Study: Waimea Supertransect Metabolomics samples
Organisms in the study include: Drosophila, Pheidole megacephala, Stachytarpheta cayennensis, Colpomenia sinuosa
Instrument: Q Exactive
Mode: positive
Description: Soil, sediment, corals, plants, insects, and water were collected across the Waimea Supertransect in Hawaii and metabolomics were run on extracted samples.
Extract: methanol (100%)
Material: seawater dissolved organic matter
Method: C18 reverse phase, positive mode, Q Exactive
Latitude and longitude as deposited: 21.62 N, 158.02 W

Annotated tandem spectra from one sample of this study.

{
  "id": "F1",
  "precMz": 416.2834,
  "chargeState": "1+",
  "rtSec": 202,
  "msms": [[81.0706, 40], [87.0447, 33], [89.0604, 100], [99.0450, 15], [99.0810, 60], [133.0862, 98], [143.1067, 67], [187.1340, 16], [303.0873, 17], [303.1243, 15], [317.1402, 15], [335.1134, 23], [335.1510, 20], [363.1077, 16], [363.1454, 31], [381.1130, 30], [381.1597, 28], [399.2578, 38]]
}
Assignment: C18H42NO9+; most likely C18H38O9 as [M+NH4]+. No structure assigned.
Fragment ions: 81.0706: C6H9+ | 87.0447: C4H7O2+ | 89.0604: C4H9O2+ | 99.0450: C5H7O2+ | 99.0810: C6H11O+ | 133.0862: C6H13O3+ | 143.1067: C8H15O2+ | 187.1340: C10H19O3+ | 399.2578: C18H39O9+ (loss of NH3)

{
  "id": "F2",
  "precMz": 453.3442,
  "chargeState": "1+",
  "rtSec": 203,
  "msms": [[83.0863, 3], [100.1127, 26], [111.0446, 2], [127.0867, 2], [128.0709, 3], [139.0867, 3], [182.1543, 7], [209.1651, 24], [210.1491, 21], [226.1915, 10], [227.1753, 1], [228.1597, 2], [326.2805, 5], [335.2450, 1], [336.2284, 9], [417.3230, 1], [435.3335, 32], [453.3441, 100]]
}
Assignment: Composition C24H45N4O4+; not identified further. Likely class: Lactams.
Fragment ions: 83.0863: C6H11+ | 100.1127: C6H14N+ | 111.0446: C6H7O2+ | 127.0867: C6H11N2O+ | 128.0709: C6H10NO2+ | 139.0867: C7H11N2O+ | 182.1543: C11H20NO+ | 209.1651: C12H21N2O+ | 210.1491: C12H20NO2+ | 226.1915: C12H24N3O+ | 227.1753: C12H23N2O2+ | 228.1597: C12H22NO3+ | 326.2805: C18H36N3O2+ | 335.2450: C18H31N4O2+ | 336.2284: C18H30N3O3+ | 417.3230: C24H41N4O2+ (loss of 2 H2O) | 435.3335: C24H43N4O3+ (loss of H2O) | 453.3441: C24H45N4O4+ precursor

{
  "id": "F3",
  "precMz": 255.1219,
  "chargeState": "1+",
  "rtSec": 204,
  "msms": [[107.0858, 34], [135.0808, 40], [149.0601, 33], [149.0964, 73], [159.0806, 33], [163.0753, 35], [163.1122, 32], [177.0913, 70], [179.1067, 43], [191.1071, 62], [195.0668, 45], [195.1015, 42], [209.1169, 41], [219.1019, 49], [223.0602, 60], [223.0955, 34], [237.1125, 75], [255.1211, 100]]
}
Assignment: No annotation.

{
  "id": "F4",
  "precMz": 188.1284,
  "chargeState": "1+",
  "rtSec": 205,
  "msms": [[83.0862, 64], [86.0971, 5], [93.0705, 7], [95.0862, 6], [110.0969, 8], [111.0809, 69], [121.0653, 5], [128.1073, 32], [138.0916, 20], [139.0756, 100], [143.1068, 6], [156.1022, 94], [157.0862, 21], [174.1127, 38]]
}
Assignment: C9H18NO3+; most likely C9H17NO3 as [M+H]+. No structure assigned. Likely class: Fatty Acyls.
Chance of each structure for C9H17NO3 [M+H]+: methyl 8-amino-8-oxooctanoate, COC(=O)CCCCCCC(N)=O (0.35) | 9-amino-9-oxononanoic acid, NC(=O)CCCCCCCC(=O)O (0.04) | something else (0.61)
Fragment ions: 83.0862: C6H11+ | 86.0971: C5H12N+ | 93.0705: C7H9+ (loss of C2H9NO3) | 95.0862: C7H11+ (loss of C2H7NO3) | 110.0969: C7H12N+ (loss of C2H6O3) | 111.0809: C7H11O+ (loss of C2H7NO2) | 121.0653: C8H9O+ (loss of CH9NO2) | 128.1073: C7H14NO+ (loss of C2H4O2) | 138.0916: C8H12NO+ (loss of CH6O2) | 139.0756: C8H11O2+ (loss of CH7NO) | 143.1068: C8H15O2+ (loss of CH3NO) | 156.1022: C8H14NO2+ (loss of CH4O) | 157.0862: C8H13O3+ (loss of CH5N) | 174.1127: C8H16NO3+ (loss of CH2)

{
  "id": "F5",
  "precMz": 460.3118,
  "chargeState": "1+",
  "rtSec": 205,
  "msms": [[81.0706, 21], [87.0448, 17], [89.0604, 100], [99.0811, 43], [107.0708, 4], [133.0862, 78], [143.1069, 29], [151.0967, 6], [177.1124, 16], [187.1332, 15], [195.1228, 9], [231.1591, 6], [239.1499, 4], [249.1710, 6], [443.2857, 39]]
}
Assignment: C20H46NO10+; most likely C20H42O10 as [M+NH4]+. No structure assigned. Likely class: Organooxygen compounds.
Fragment ions: 81.0706: C6H9+ | 87.0448: C4H7O2+ | 89.0604: C4H9O2+ | 99.0811: C6H11O+ | 107.0708: C4H11O3+ | 133.0862: C6H13O3+ | 143.1069: C8H15O2+ | 151.0967: C6H15O4+ | 177.1124: C8H17O4+ | 187.1332: C10H19O3+ | 195.1228: C8H19O5+ | 231.1591: C12H23O4+ | 239.1499: C10H23O6+ | 249.1710: C12H25O5+ | 443.2857: C20H43O10+ (loss of NH3)

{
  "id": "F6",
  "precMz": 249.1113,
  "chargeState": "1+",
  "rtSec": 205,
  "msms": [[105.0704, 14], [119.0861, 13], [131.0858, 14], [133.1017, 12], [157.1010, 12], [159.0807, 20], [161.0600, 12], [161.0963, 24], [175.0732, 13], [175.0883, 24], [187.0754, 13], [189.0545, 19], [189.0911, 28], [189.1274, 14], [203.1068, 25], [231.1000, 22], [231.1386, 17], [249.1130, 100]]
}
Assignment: Composition C14H17O4+; not identified further.
Fragment ions: 105.0704: C8H9+ | 119.0861: C9H11+ | 131.0858: C10H11+ | 133.1017: C10H13+ | 157.1010: C12H13+ (loss of C2H4O4) | 159.0807: C11H11O+ (loss of C3H6O3) | 161.0600: C10H9O2+ (loss of C4H8O2) | 161.0963: C11H13O+ (loss of C3H4O3) | 187.0754: C12H11O2+ (loss of C2H6O2) | 189.0545: C11H9O3+ (loss of C3H8O) | 189.0911: C12H13O2+ (loss of C2H4O2) | 203.1068: C13H15O2+ (loss of CH2O2) | 249.1130: C14H17O4+ precursor

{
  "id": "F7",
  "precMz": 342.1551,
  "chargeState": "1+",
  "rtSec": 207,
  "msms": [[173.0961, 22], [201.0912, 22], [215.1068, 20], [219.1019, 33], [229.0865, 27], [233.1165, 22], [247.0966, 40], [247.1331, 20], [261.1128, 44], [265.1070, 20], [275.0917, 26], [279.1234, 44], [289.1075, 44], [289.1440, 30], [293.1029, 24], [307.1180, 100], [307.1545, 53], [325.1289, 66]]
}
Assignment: C16H24NO7+; most likely C16H20O7 as [M+NH4]+. No structure assigned.
Fragment ions: 173.0961: C12H13O+ | 201.0912: C13H13O2+ | 215.1068: C14H15O2+ | 219.1019: C13H15O3+ | 229.0865: C14H13O3+ | 233.1165: C14H17O3+ | 247.0966: C14H15O4+ (loss of C2H9NO3) | 247.1331: C15H19O3+ (loss of CH5NO4) | 261.1128: C15H17O4+ (loss of CH7NO3) | 265.1070: C14H17O5+ (loss of C2H7NO2) | 275.0917: C15H15O5+ (loss of CH9NO2) | 279.1234: C15H19O5+ (loss of CH5NO2) | 289.1075: C16H17O5+ (loss of 2 H2O + NH3) | 293.1029: C15H17O6+ (loss of CH7NO) | 307.1180: C16H19O6+ (loss of H2O + NH3) | 325.1289: C16H21O7+ (loss of NH3)

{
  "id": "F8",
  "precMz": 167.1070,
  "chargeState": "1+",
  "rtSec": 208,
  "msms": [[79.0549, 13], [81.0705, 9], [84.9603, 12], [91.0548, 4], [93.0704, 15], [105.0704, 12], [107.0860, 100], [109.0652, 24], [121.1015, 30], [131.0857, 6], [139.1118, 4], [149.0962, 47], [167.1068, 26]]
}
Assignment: Composition C10H15O2+; not identified further. Possibly formed in the source.
Fragment ions: 79.0549: C6H7+ (loss of C4H8O2) | 81.0705: C6H9+ (loss of C4H6O2) | 91.0548: C7H7+ (loss of C3H8O2) | 93.0704: C7H9+ (loss of C3H6O2) | 105.0704: C8H9+ (loss of C2H6O2) | 107.0860: C8H11+ (loss of C2H4O2) | 109.0652: C7H9O+ (loss of C3H6O) | 121.1015: C9H13+ (loss of CH2O2) | 131.0857: C10H11+ (loss of 2 H2O) | 139.1118: C9H15O+ (loss of CO) | 149.0962: C10H13O+ (loss of H2O) | 167.1068: C10H15O2+ precursor

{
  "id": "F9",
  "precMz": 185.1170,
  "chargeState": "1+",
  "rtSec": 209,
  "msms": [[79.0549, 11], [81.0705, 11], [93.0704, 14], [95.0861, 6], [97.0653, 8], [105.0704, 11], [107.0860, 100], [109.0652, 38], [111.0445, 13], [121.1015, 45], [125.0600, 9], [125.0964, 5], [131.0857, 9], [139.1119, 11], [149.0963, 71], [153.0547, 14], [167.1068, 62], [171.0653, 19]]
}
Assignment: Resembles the [M+H]+ spectrum of Loliolide (CC1(C)CC(O)CC2(C)OC(=O)C=C12, m/z 197.1172); the precursor differs by -C. That gives C10H16O3 ([M+H]+). The link is tentative.
Fragment ions: 79.0549: C6H7+ | 81.0705: C6H9+ | 93.0704: C7H9+ (loss of C3H8O3) | 95.0861: C7H11+ (loss of C3H6O3) | 97.0653: C6H9O+ (loss of C4H8O2) | 105.0704: C8H9+ (loss of C2H8O3) | 107.0860: C8H11+ (loss of C2H6O3) | 109.0652: C7H9O+ (loss of C3H8O2) | 111.0445: C6H7O2+ (loss of C4H10O) | 121.1015: C9H13+ (loss of CH2O2 + H2O) | 125.0600: C7H9O2+ (loss of C3H8O) | 125.0964: C8H13O+ (loss of C2H4O2) | 131.0857: C10H11+ (loss of 3 H2O) | 139.1119: C9H15O+ (loss of CH2O2) | 149.0963: C10H13O+ (loss of 2 H2O) | 167.1068: C10H15O2+ (loss of H2O)

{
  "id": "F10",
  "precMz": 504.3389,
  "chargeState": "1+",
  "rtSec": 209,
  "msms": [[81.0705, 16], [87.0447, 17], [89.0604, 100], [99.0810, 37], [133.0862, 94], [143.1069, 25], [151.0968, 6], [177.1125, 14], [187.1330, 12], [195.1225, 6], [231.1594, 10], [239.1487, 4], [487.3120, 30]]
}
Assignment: C22H50NO11+; most likely C22H46O11 as [M+NH4]+. No structure assigned. Likely class: Organooxygen compounds.
Fragment ions: 81.0705: C6H9+ | 87.0447: C4H7O2+ | 89.0604: C4H9O2+ | 99.0810: C6H11O+ | 133.0862: C6H13O3+ | 143.1069: C8H15O2+ | 151.0968: C6H15O4+ | 177.1125: C8H17O4+ | 187.1330: C10H19O3+ | 195.1225: C8H19O5+ | 231.1594: C12H23O4+ | 239.1487: C10H23O6+ | 487.3120: C22H47O11+ (loss of NH3)

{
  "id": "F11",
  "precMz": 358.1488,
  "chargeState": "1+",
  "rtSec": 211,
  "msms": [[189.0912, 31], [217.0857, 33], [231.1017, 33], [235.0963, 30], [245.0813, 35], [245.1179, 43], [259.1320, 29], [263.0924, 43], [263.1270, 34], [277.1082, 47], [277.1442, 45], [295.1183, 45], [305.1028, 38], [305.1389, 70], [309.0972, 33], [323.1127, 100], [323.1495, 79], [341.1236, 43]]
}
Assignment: C16H24NO8+; most likely C16H20O8 as [M+NH4]+. No structure assigned.
Fragment ions: 189.0912: C12H13O2+ | 217.0857: C13H13O3+ | 231.1017: C14H15O3+ | 235.0963: C13H15O4+ | 245.0813: C14H13O4+ | 245.1179: C15H17O3+ | 263.0924: C14H15O5+ (loss of C2H9NO3) | 263.1270: C15H19O4+ (loss of CH5NO4) | 277.1082: C15H17O5+ (loss of CH7NO3) | 295.1183: C15H19O6+ (loss of CH5NO2) | 305.1028: C16H17O6+ (loss of 2 H2O + NH3) | 309.0972: C15H17O7+ (loss of CH7NO) | 323.1127: C16H19O7+ (loss of H2O + NH3) | 341.1236: C16H21O8+ (loss of NH3)

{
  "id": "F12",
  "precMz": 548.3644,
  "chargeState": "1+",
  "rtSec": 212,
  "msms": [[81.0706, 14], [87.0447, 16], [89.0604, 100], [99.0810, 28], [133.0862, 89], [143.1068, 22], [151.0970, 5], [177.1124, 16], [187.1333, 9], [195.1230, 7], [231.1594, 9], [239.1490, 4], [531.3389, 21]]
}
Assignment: C24H54NO12+; most likely C24H50O12 as [M+NH4]+. No structure assigned.
Fragment ions: 81.0706: C6H9+ | 87.0447: C4H7O2+ | 89.0604: C4H9O2+ | 99.0810: C6H11O+ | 133.0862: C6H13O3+ | 143.1068: C8H15O2+ | 151.0970: C6H15O4+ | 177.1124: C8H17O4+ | 187.1333: C10H19O3+ | 195.1230: C8H19O5+ | 231.1594: C12H23O4+ | 239.1490: C10H23O6+ | 531.3389: C24H51O12+ (loss of NH3)

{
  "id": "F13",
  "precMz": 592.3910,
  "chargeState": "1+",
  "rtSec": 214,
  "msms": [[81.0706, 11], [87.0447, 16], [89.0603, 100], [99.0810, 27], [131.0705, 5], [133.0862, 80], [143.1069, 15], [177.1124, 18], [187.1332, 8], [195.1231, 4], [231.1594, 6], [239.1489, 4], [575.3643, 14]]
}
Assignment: Level 3: related to the [M+NH4]+ ion of dodecaethylene glycol, OCCOCCOCCOCCOCCOCCOCCOCCOCCOCCOCCOCCO, with +C2H4 (+28.0313 Da). Formula C26H54O13, [M+NH4]+. The scaffold is a hypothesis.
Fragment ions: 87.0447: C4H7O2+ | 89.0603: C4H9O2+ | 131.0705: C6H11O3+ | 133.0862: C6H13O3+ | 177.1124: C8H17O4+ | 575.3643: C26H55O13+ (loss of NH3)

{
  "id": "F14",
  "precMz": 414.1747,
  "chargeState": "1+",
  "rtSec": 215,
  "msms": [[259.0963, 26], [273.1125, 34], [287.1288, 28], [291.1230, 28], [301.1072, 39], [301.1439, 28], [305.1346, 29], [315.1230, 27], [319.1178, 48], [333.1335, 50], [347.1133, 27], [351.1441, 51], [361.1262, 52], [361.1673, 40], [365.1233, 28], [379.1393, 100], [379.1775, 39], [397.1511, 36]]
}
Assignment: C19H28NO9+; most likely C19H24O9 as [M+NH4]+. No structure assigned.
Fragment ions: 273.1125: C16H17O4+ | 287.1288: C17H19O4+ | 291.1230: C16H19O5+ | 301.1072: C17H17O5+ | 301.1439: C18H21O4+ | 315.1230: C18H19O5+ (loss of CH9NO4) | 319.1178: C17H19O6+ (loss of C2H9NO3) | 333.1335: C18H21O6+ (loss of CH7NO3) | 347.1133: C18H19O7+ (loss of CH9NO2) | 351.1441: C18H23O7+ (loss of CH5NO2) | 365.1233: C18H21O8+ (loss of CH7NO) | 379.1393: C19H23O8+ (loss of H2O + NH3) | 397.1511: C19H25O9+ (loss of NH3)

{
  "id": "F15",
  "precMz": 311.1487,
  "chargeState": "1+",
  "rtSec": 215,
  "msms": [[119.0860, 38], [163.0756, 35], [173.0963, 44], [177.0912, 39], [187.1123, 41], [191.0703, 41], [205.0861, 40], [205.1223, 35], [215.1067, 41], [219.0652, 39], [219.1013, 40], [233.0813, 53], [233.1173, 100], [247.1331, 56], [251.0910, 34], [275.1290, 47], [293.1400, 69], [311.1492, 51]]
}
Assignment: C16H23O6+; most likely C16H22O6 as [M+H]+. No structure assigned.
Fragment ions: 119.0860: C9H11+ | 163.0756: C10H11O2+ | 173.0963: C12H13O+ | 177.0912: C11H13O2+ | 187.1123: C13H15O+ | 191.0703: C11H11O3+ | 205.0861: C12H13O3+ | 205.1223: C13H17O2+ | 215.1067: C14H15O2+ (loss of C2H8O4) | 219.1013: C13H15O3+ (loss of C3H8O3) | 233.0813: C13H13O4+ (loss of C3H10O2) | 233.1173: C14H17O3+ (loss of C2H6O3) | 247.1331: C15H19O3+ (loss of CH2O2 + H2O) | 251.0910: C13H15O5+ (loss of C3H8O) | 275.1290: C16H19O4+ (loss of 2 H2O) | 293.1400: C16H21O5+ (loss of H2O) | 311.1492: C16H23O6+ precursor

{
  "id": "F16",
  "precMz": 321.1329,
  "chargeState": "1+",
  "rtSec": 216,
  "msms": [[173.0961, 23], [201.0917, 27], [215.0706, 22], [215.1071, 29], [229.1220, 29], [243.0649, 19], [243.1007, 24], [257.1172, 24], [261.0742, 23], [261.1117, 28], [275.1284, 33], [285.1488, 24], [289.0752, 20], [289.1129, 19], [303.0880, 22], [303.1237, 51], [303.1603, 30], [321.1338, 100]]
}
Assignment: Composition C17H21O6+; not identified further.
Fragment ions: 173.0961: C12H13O+ | 201.0917: C13H13O2+ | 215.0706: C13H11O3+ | 215.1071: C14H15O2+ | 229.1220: C15H17O2+ (loss of C2H4O4) | 243.0649: C14H11O4+ (loss of C3H10O2) | 243.1007: C15H15O3+ (loss of C2H6O3) | 257.1172: C16H17O3+ (loss of CH2O2 + H2O) | 261.1117: C15H17O4+ (loss of C2H4O2) | 275.1284: C16H19O4+ (loss of CH2O2) | 303.1237: C17H19O5+ (loss of H2O) | 321.1338: C17H21O6+ precursor

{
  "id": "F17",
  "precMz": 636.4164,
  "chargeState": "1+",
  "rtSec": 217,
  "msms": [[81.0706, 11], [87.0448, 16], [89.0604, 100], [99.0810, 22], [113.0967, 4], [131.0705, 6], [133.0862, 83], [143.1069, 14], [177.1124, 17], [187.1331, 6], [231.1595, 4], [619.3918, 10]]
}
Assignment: C28H62NO14+; most likely C28H58O14 as [M+NH4]+. No structure assigned.
Fragment ions: 81.0706: C6H9+ | 87.0448: C4H7O2+ | 89.0604: C4H9O2+ | 99.0810: C6H11O+ | 113.0967: C7H13O+ | 131.0705: C6H11O3+ | 133.0862: C6H13O3+ | 143.1069: C8H15O2+ | 177.1124: C8H17O4+ | 187.1331: C10H19O3+ | 231.1595: C12H23O4+ | 619.3918: C28H59O14+ (loss of NH3)

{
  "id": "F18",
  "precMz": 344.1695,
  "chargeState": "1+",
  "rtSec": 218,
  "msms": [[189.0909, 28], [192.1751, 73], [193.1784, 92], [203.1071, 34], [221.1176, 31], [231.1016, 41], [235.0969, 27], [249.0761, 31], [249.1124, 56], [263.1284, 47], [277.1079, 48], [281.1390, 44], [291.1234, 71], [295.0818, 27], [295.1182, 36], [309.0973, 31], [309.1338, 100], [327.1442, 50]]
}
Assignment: Composition C16H26NO7+; not identified further.
Fragment ions: 189.0909: C12H13O2+ | 192.1751: C13H22N+ | 203.1071: C13H15O2+ | 221.1176: C13H17O3+ | 231.1016: C14H15O3+ | 235.0969: C13H15O4+ | 249.0761: C13H13O5+ (loss of C3H13NO2) | 249.1124: C14H17O4+ (loss of C2H9NO3) | 263.1284: C15H19O4+ (loss of CH7NO3) | 277.1079: C15H17O5+ (loss of CH9NO2) | 281.1390: C15H21O5+ (loss of CH5NO2) | 291.1234: C16H19O5+ (loss of 2 H2O + NH3) | 295.1182: C15H19O6+ (loss of CH7NO) | 309.1338: C16H21O6+ (loss of H2O + NH3) | 327.1442: C16H23O7+ (loss of NH3)

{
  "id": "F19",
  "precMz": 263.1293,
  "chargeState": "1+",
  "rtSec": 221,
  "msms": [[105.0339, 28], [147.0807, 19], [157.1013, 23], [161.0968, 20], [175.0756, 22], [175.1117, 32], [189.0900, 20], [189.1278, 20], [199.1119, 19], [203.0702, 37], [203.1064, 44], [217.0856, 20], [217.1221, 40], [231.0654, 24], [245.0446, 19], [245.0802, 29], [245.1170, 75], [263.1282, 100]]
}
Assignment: Composition C15H19O4+; not identified further. Co-elutes with F18, which gives this ion as a fragment: possibly formed in the source.
Fragment ions: 105.0339: C7H5O+ | 147.0807: C10H11O+ | 157.1013: C12H13+ | 161.0968: C11H13O+ | 175.0756: C11H11O2+ (loss of C4H8O2) | 175.1117: C12H15O+ (loss of C3H4O3) | 189.1278: C13H17O+ (loss of C2H2O3) | 199.1119: C14H15O+ (loss of CH2O2 + H2O) | 203.0702: C12H11O3+ (loss of C3H8O) | 203.1064: C13H15O2+ (loss of C2H4O2) | 217.0856: C13H13O3+ (loss of C2H6O) | 217.1221: C14H17O2+ (loss of CH2O2) | 245.1170: C15H17O3+ (loss of H2O) | 263.1282: C15H19O4+ precursor

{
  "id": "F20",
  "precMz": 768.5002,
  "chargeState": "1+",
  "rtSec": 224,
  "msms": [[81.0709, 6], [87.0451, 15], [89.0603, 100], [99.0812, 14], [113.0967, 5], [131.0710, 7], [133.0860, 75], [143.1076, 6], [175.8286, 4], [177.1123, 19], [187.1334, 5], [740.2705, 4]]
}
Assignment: C34H74NO17+; most likely C34H70O17 as [M+NH4]+. No structure assigned.
Chance of each structure for C34H70O17 [M+NH4]+: CCC(CO)(COCCOCCOCCOCCOCCOCCOCCO)COCCOCCOCCOCCOCCOCCOCCO (in silico) (0.07) | CCC(COCCOCCOCCOCCO)(COCCOCCOCCOCCOCCO)COCCOCCOCCOCCOCCO (in silico) (0.04) | something else (0.89)
Fragment ions: 81.0709: C6H9+ | 87.0451: C4H7O2+ | 89.0603: C4H9O2+ | 99.0812: C6H11O+ | 113.0967: C7H13O+ | 131.0710: C6H11O3+ | 133.0860: C6H13O3+ | 143.1076: C8H15O2+ | 177.1123: C8H17O4+ | 187.1334: C10H19O3+

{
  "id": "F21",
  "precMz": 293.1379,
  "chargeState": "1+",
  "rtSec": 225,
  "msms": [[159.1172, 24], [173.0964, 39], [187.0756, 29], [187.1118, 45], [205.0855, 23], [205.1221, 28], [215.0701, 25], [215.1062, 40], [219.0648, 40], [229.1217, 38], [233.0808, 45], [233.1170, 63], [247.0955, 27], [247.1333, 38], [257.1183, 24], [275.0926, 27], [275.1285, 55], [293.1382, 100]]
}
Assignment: Composition C16H21O5+; not identified further.
Fragment ions: 159.1172: C12H15+ | 173.0964: C12H13O+ | 187.0756: C12H11O2+ | 187.1118: C13H15O+ | 205.0855: C12H13O3+ (loss of C4H8O2) | 205.1221: C13H17O2+ (loss of C3H4O3) | 215.0701: C13H11O3+ (loss of C3H10O2) | 215.1062: C14H15O2+ (loss of C2H6O3) | 219.0648: C12H11O4+ (loss of C4H10O) | 229.1217: C15H17O2+ (loss of CH2O2 + H2O) | 233.0808: C13H13O4+ (loss of C3H8O) | 233.1170: C14H17O3+ (loss of C2H4O2) | 247.0955: C14H15O4+ (loss of C2H6O) | 247.1333: C15H19O3+ (loss of CH2O2) | 257.1183: C16H17O3+ (loss of 2 H2O) | 275.1285: C16H19O4+ (loss of H2O) | 293.1382: C16H21O5+ precursor

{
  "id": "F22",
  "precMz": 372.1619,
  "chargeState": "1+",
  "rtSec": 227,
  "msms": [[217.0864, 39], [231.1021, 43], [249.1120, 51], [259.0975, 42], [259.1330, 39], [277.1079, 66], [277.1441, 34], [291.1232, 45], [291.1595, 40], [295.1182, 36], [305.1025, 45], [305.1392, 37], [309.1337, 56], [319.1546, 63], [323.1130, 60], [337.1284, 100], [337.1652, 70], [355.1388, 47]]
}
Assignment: C17H26NO8+; most likely C17H22O8 as [M+NH4]+. No structure assigned.
Fragment ions: 231.1021: C14H15O3+ | 249.1120: C14H17O4+ | 259.0975: C15H15O4+ | 259.1330: C16H19O3+ | 277.1079: C15H17O5+ (loss of C2H9NO3) | 277.1441: C16H21O4+ (loss of CH5NO4) | 291.1232: C16H19O5+ (loss of CH7NO3) | 295.1182: C15H19O6+ (loss of C2H7NO2) | 305.1025: C16H17O6+ (loss of CH9NO2) | 309.1337: C16H21O6+ (loss of CH5NO2) | 323.1130: C16H19O7+ (loss of CH7NO) | 337.1284: C17H21O7+ (loss of H2O + NH3) | 355.1388: C17H23O8+ (loss of NH3)

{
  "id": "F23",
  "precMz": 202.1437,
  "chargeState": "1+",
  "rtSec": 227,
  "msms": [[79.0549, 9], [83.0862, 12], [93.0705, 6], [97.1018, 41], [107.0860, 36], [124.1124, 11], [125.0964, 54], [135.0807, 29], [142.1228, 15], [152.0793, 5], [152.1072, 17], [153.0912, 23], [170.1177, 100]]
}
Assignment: C10H20NO3+; most likely C10H19NO3 as [M+H]+. No structure assigned. Likely class: Fatty Acyls.
Chance of each structure for C10H19NO3 [M+H]+: methyl 9-amino-9-oxononanoate, COC(=O)CCCCCCCC(N)=O (0.42) | 10-amino-10-oxodecanoic acid, NC(=O)CCCCCCCCC(=O)O (0.03) | 8-amino-3,6-dimethyl-8-oxooctanoic acid, CC(CCC(C)CC(=O)O)CC(N)=O (0.03) | something else (0.52)
Fragment ions: 79.0549: C6H7+ | 83.0862: C6H11+ | 93.0705: C7H9+ | 97.1018: C7H13+ | 107.0860: C8H11+ (loss of C2H9NO3) | 124.1124: C8H14N+ (loss of C2H6O3) | 125.0964: C8H13O+ (loss of C2H7NO2) | 135.0807: C9H11O+ (loss of CH9NO2) | 142.1228: C8H16NO+ (loss of C2H4O2) | 152.1072: C9H14NO+ (loss of CH6O2) | 153.0912: C9H13O2+ (loss of CH7NO) | 170.1177: C9H16NO2+ (loss of CH4O)

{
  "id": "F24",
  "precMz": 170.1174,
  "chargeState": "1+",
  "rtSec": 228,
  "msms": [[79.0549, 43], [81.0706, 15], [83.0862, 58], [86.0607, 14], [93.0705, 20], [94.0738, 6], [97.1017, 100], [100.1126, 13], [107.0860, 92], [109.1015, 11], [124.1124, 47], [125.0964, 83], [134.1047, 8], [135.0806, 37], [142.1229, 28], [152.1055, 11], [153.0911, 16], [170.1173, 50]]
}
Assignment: Composition C9H16NO2+; not identified further. Possibly formed in the source.
Fragment ions: 79.0549: C6H7+ (loss of C3H9NO2) | 81.0706: C6H9+ (loss of C3H7NO2) | 83.0862: C6H11+ (loss of C3H5NO2) | 86.0607: C4H8NO+ (loss of C5H8O) | 93.0705: C7H9+ (loss of C2H7NO2) | 97.1017: C7H13+ (loss of C2H3NO2) | 100.1126: C6H14N+ (loss of C3H2O2) | 107.0860: C8H11+ (loss of CH5NO2) | 109.1015: C8H13+ (loss of CH3NO2) | 124.1124: C8H14N+ (loss of CH2O2) | 125.0964: C8H13O+ (loss of CH3NO) | 135.0806: C9H11O+ (loss of H2O + NH3) | 142.1229: C8H16NO+ (loss of CO) | 153.0911: C9H13O2+ (loss of NH3) | 170.1173: C9H16NO2+ precursor

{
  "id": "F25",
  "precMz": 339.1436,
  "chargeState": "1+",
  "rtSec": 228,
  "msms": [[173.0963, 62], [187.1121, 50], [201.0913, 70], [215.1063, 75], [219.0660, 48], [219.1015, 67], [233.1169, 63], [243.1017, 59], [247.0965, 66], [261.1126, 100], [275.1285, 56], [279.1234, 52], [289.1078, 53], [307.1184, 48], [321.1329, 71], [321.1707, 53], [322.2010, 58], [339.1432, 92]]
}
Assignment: C17H23O7+; most likely C17H22O7 as [M+H]+. No structure assigned.
Fragment ions: 173.0963: C12H13O+ | 187.1121: C13H15O+ | 201.0913: C13H13O2+ | 215.1063: C14H15O2+ | 219.0660: C12H11O4+ | 219.1015: C13H15O3+ | 233.1169: C14H17O3+ | 243.1017: C15H15O3+ (loss of C2H8O4) | 247.0965: C14H15O4+ (loss of C3H8O3) | 261.1126: C15H17O4+ (loss of C2H6O3) | 275.1285: C16H19O4+ (loss of CH2O2 + H2O) | 279.1234: C15H19O5+ (loss of C2H4O2) | 289.1078: C16H17O5+ (loss of CH6O2) | 307.1184: C16H19O6+ (loss of CH4O) | 321.1329: C17H21O6+ (loss of H2O) | 339.1432: C17H23O7+ precursor

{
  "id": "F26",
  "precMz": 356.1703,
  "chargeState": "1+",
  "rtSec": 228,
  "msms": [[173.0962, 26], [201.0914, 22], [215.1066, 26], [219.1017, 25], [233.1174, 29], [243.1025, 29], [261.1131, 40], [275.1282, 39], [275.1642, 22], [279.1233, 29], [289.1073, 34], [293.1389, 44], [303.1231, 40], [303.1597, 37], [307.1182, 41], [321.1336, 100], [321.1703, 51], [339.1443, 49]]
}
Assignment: C17H26NO7+; most likely C17H22O7 as [M+NH4]+. No structure assigned.
Fragment ions: 173.0962: C12H13O+ | 215.1066: C14H15O2+ | 219.1017: C13H15O3+ | 233.1174: C14H17O3+ | 243.1025: C15H15O3+ | 261.1131: C15H17O4+ (loss of C2H9NO3) | 275.1282: C16H19O4+ (loss of CH7NO3) | 279.1233: C15H19O5+ (loss of C2H7NO2) | 289.1073: C16H17O5+ (loss of CH9NO2) | 293.1389: C16H21O5+ (loss of CH5NO2) | 303.1231: C17H19O5+ (loss of 2 H2O + NH3) | 307.1182: C16H19O6+ (loss of CH7NO) | 321.1336: C17H21O6+ (loss of H2O + NH3) | 339.1443: C17H23O7+ (loss of NH3)

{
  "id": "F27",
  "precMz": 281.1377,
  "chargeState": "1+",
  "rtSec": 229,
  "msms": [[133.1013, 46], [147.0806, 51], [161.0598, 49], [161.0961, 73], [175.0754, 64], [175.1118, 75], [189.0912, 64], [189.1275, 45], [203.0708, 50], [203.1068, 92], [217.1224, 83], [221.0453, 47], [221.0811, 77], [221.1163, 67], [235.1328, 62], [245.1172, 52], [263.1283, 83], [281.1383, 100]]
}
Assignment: Tentative composition C15H21O5+.
Fragment ions: 133.1013: C10H13+ | 147.0806: C10H11O+ | 161.0598: C10H9O2+ | 161.0961: C11H13O+ | 175.0754: C11H11O2+ | 175.1118: C12H15O+ | 189.0912: C12H13O2+ (loss of C3H8O3) | 189.1275: C13H17O+ (loss of C2H4O4) | 203.0708: C12H11O3+ (loss of C3H10O2) | 203.1068: C13H15O2+ (loss of C2H6O3) | 217.1224: C14H17O2+ (loss of CH2O2 + H2O) | 221.0811: C12H13O4+ (loss of C3H8O) | 221.1163: C13H17O3+ (loss of C2H4O2) | 235.1328: C14H19O3+ (loss of CH2O2) | 245.1172: C15H17O3+ (loss of 2 H2O) | 263.1283: C15H19O4+ (loss of H2O) | 281.1383: C15H21O5+ precursor

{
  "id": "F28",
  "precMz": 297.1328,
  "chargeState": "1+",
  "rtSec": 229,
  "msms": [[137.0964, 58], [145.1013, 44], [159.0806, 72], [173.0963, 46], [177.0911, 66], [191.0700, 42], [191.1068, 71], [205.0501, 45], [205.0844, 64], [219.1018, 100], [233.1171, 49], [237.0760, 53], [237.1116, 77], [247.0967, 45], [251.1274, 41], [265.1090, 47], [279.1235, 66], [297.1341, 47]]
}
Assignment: C15H21O6+; most likely C15H20O6 as [M+H]+. No structure assigned.
Fragment ions: 137.0964: C9H13O+ | 145.1013: C11H13+ | 159.0806: C11H11O+ | 173.0963: C12H13O+ | 177.0911: C11H13O2+ | 191.0700: C11H11O3+ | 191.1068: C12H15O2+ | 219.1018: C13H15O3+ (loss of C2H6O3) | 233.1171: C14H17O3+ (loss of CH2O2 + H2O) | 237.0760: C12H13O5+ (loss of C3H8O) | 237.1116: C13H17O4+ (loss of C2H4O2) | 247.0967: C14H15O4+ (loss of CH6O2) | 251.1274: C14H19O4+ (loss of CH2O2) | 265.1090: C14H17O5+ (loss of CH4O) | 279.1235: C15H19O5+ (loss of H2O) | 297.1341: C15H21O6+ precursor

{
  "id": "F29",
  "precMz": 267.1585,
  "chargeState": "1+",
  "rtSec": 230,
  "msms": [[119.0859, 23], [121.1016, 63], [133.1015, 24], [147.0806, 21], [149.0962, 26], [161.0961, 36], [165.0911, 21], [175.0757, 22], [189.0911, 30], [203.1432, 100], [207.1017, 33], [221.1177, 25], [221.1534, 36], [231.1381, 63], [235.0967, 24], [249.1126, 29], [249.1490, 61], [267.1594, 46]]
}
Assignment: Composition C15H23O4+; not identified further. Likely class: Prenol lipids.
Fragment ions: 119.0859: C9H11+ | 121.1016: C9H13+ | 133.1015: C10H13+ | 147.0806: C10H11O+ | 149.0962: C10H13O+ | 161.0961: C11H13O+ | 165.0911: C10H13O2+ | 189.0911: C12H13O2+ (loss of C3H10O2) | 203.1432: C14H19O+ (loss of CH2O2 + H2O) | 207.1017: C12H15O3+ (loss of C3H8O) | 221.1177: C13H17O3+ (loss of C2H6O) | 221.1534: C14H21O2+ (loss of CH2O2) | 231.1381: C15H19O2+ (loss of 2 H2O) | 249.1490: C15H21O3+ (loss of H2O) | 267.1594: C15H23O4+ precursor
